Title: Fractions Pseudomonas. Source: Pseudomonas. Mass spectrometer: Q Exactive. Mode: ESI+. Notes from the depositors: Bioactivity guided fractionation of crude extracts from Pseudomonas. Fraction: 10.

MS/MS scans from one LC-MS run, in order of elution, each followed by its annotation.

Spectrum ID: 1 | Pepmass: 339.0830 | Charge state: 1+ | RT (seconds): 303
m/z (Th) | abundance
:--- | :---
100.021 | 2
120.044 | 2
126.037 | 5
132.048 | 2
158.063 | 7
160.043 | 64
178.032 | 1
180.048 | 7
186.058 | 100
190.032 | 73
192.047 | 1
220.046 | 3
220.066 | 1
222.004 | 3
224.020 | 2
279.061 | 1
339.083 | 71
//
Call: Tentative: Pyochelin Methyl Ester (C15H18N2O3S2, [M+H]+), C1(c2ccccc2O)=NC(C2SCC(C(=O)OC)N2C)CS1, or a close isomer.
Assigned peaks: 100.021 = C4H6NS+; 120.044 = C7H6NO+; 126.037 = C6H8NS+; 132.048 = C5H10NOS+; 158.063 = C7H12NOS+; 160.043 = C6H10NO2S+; 180.048 = C9H10NOS+; 186.058 = C8H12NO2S+; 190.032 = C10H8NOS+; 222.004 = C10H8NOS2+; 339.083 = C15H19N2O3S2+ (precursor)

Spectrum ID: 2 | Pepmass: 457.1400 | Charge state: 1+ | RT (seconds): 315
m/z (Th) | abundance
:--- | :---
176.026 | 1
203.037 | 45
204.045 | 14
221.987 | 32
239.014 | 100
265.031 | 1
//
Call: No annotation.

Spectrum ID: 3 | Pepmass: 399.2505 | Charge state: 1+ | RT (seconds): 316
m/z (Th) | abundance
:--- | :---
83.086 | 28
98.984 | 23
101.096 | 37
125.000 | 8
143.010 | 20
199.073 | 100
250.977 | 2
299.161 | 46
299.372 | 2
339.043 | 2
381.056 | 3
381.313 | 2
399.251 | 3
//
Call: Putatively Tri(butoxyethyl)phosphate (C18H39O7P, [M+H]+): CCCCOCCOP(=O)(OCCOCCCC)OCCOCCCC.
Assigned peaks: 83.086 = C6H11+; 98.984 = H4O4P+; 101.096 = C6H13O+; 125.000 = C2H6O4P+; 143.010 = C2H8O5P+; 199.073 = C6H16O5P+; 299.161 = C12H28O6P+; 399.251 = C18H40O7P+ (precursor)

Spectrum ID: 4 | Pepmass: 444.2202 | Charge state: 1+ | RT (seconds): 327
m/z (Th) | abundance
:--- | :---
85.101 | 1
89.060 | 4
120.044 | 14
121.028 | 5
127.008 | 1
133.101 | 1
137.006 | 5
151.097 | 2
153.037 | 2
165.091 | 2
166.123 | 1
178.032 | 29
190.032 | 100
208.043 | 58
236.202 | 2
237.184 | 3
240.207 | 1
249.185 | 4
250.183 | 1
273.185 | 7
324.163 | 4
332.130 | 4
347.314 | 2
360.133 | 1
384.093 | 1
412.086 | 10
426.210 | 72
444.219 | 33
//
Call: Ion C25H34NO4S+, likely [M+H]+ of C25H33NO4S; structure open. Confidence 0.96.
Assigned peaks: 120.044 = C7H6NO+; 121.028 = C7H5O2+; 137.006 = C7H5OS+; 178.032 = C9H8NOS+; 190.032 = C10H8NOS+; 208.043 = C10H10NO2S+; 273.185 = C18H25O2+; 324.163 = C17H26NO3S+; 426.210 = C25H32NO3S+ loss of H2O; 444.219 = C25H34NO4S+ (precursor)

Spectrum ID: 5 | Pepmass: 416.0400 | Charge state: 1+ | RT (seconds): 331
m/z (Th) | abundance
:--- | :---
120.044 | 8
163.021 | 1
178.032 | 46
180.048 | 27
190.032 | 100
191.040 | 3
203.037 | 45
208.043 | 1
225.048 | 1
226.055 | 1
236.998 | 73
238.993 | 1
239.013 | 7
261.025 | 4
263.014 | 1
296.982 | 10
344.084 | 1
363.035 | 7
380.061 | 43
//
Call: Unknown.

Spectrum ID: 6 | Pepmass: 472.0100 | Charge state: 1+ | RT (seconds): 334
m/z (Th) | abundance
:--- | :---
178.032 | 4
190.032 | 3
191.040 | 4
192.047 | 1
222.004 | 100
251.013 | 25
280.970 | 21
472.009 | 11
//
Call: Unknown.

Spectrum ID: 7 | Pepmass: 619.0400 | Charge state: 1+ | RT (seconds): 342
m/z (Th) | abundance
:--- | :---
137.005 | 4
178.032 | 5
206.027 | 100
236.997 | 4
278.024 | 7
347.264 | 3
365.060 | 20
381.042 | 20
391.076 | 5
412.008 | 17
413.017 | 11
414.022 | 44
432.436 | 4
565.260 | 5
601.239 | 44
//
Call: No confident match or formula.

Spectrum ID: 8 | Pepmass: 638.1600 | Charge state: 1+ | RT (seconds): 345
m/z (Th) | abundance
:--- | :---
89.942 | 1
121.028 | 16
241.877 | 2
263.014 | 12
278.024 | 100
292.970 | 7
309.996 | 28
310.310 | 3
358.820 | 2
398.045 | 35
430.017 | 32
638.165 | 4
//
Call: Unknown.

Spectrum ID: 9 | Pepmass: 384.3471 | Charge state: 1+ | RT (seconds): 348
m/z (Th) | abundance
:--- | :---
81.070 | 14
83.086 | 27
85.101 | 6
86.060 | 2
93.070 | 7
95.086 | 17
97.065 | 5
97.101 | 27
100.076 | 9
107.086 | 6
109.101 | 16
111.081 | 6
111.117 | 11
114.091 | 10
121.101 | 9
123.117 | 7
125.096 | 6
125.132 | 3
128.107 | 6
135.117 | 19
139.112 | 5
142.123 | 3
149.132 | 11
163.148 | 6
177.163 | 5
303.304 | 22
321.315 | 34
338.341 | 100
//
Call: Ion C23H46NO3+, likely [M+H]+ of C23H45NO3; structure open. Confidence 0.98.
Ranked candidates for C23H45NO3 [M+H]+: 23-amino-23-oxotricosanoic acid, NC(=O)CCCCCCCCCCCCCCCCCCCCCC(=O)O: 0.14; not listed: 0.86
Assigned peaks: 81.070 = C6H9+; 83.086 = C6H11+; 85.101 = C6H13+; 93.070 = C7H9+; 95.086 = C7H11+; 97.065 = C6H9O+; 97.101 = C7H13+; 100.076 = C5H10NO+; 107.086 = C8H11+; 109.101 = C8H13+; 111.081 = C7H11O+; 111.117 = C8H15+; 114.091 = C6H12NO+; 121.101 = C9H13+; 123.117 = C9H15+; 125.096 = C8H13O+; 128.107 = C7H14NO+; 135.117 = C10H15+; 139.112 = C9H15O+; 149.132 = C11H17+; 163.148 = C12H19+; 177.163 = C13H21+; 303.304 = C22H39+ loss of CH7NO3; 321.315 = C22H41O+ loss of CH5NO2; 338.341 = C22H44NO+ loss of CH2O2

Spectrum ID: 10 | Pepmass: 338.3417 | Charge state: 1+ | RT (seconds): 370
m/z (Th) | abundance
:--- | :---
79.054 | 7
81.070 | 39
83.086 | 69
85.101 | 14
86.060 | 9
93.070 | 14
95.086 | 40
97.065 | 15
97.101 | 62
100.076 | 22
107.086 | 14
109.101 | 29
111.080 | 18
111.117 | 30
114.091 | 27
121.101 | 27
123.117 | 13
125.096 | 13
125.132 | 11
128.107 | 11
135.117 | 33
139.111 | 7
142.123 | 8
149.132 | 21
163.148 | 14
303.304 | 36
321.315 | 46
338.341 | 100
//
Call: Composition C22H44NO+; not identified further. May be an in-source fragment. Confidence 1.00.
Assigned peaks: 79.054 = C6H7+; 81.070 = C6H9+; 83.086 = C6H11+; 85.101 = C6H13+; 86.060 = C4H8NO+; 93.070 = C7H9+; 95.086 = C7H11+; 97.065 = C6H9O+; 97.101 = C7H13+; 100.076 = C5H10NO+; 107.086 = C8H11+; 109.101 = C8H13+; 111.080 = C7H11O+; 111.117 = C8H15+; 114.091 = C6H12NO+; 121.101 = C9H13+; 123.117 = C9H15+; 125.096 = C8H13O+; 125.132 = C9H17+; 128.107 = C7H14NO+; 135.117 = C10H15+; 139.111 = C9H15O+; 142.123 = C8H16NO+; 149.132 = C11H17+; 163.148 = C12H19+; 303.304 = C22H39+ loss of H2O + NH3; 321.315 = C22H41O+ loss of NH3; 338.341 = C22H44NO+ (precursor)

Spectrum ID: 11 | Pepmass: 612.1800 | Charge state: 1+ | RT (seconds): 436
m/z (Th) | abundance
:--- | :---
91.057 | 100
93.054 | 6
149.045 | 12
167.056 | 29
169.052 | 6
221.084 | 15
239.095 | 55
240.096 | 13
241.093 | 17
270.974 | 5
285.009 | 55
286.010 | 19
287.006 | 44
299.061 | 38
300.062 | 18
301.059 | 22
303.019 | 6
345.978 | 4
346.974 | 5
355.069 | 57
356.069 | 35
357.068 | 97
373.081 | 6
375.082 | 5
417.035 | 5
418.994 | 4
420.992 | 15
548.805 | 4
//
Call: Not annotated.

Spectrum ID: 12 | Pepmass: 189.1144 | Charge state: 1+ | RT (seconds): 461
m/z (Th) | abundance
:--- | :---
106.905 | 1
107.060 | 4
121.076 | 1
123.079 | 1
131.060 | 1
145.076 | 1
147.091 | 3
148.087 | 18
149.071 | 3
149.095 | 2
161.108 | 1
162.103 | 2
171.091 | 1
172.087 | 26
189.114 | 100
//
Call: Composition C10H13N4+; not identified further. May be an in-source fragment. Confidence 1.00.
Assigned peaks: 107.060 = C6H7N2+ loss of C4H6N2; 121.076 = C7H9N2+ loss of C3H4N2; 131.060 = C8H7N2+ loss of C2H6N2; 147.091 = C9H11N2+ loss of CH2N2; 148.087 = C8H10N3+ loss of C2H3N; 162.103 = C9H12N3+ loss of HCN; 172.087 = C10H10N3+ loss of NH3; 189.114 = C10H13N4+ (precursor)

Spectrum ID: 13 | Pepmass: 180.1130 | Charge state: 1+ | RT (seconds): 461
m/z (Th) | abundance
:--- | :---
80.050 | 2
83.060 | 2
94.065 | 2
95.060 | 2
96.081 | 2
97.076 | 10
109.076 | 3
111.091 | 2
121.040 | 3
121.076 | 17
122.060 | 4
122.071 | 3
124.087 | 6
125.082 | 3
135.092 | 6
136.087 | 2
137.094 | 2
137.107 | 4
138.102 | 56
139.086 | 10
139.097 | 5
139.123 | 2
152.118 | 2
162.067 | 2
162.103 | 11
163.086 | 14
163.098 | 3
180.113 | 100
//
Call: Ion formula probably C9H14N3O+. Confidence 0.81.
Assigned peaks: 80.050 = C5H6N+; 97.076 = C5H9N2+ loss of C4H5NO; 109.076 = C6H9N2+ loss of C3H5NO; 121.040 = C6H5N2O+ loss of C3H9N; 121.076 = C7H9N2+ loss of C2H5NO; 122.060 = C7H8NO+ loss of C2H6N2; 122.071 = C6H8N3+ loss of C3H6O; 124.087 = C6H10N3+ loss of C3H4O; 135.092 = C8H11N2+ loss of CH3NO; 137.107 = C8H13N2+ loss of HNCO; 138.102 = C7H12N3+ loss of C2H2O; 139.086 = C7H11N2O+ loss of C2H3N; 162.103 = C9H12N3+ loss of H2O; 163.086 = C9H11N2O+ loss of NH3; 180.113 = C9H14N3O+ (precursor)

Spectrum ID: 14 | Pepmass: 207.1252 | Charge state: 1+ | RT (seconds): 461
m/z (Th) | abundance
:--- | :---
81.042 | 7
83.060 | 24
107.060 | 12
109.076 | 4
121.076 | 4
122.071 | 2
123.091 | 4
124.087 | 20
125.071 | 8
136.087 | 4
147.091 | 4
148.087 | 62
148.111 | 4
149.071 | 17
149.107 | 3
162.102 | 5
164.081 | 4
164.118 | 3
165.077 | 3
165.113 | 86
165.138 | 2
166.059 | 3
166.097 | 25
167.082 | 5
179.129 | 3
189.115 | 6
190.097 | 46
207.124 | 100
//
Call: Composition C10H15N4O+; not identified further. Confidence 0.99.
Assigned peaks: 83.060 = C4H7N2+; 107.060 = C6H7N2+; 109.076 = C6H9N2+ loss of C4H6N2O; 121.076 = C7H9N2+ loss of C3H6N2O; 123.091 = C7H11N2+ loss of C3H4N2O; 124.087 = C6H10N3+ loss of C4H5NO; 125.071 = C6H9N2O+ loss of C4H6N2; 136.087 = C7H10N3+ loss of C3H5NO; 147.091 = C9H11N2+ loss of CH4N2O; 148.087 = C8H10N3+ loss of C2H5NO; 149.071 = C8H9N2O+ loss of C2H6N2; 162.102 = C9H12N3+ loss of CH3NO; 164.081 = C8H10N3O+ loss of C2H5N; 165.113 = C8H13N4+ loss of C2H2O; 166.097 = C8H12N3O+ loss of C2H3N; 190.097 = C10H12N3O+ loss of NH3; 207.124 = C10H15N4O+ (precursor)

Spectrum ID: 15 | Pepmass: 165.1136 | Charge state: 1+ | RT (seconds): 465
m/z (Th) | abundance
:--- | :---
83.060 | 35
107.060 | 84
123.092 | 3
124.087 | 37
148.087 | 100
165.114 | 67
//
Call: Composition C8H13N4+; not identified further. Confidence 1.00.
Assigned peaks: 83.060 = C4H7N2+ loss of C4H6N2; 107.060 = C6H7N2+ loss of C2H6N2; 124.087 = C6H10N3+ loss of C2H3N; 148.087 = C8H10N3+ loss of NH3; 165.114 = C8H13N4+ (precursor)
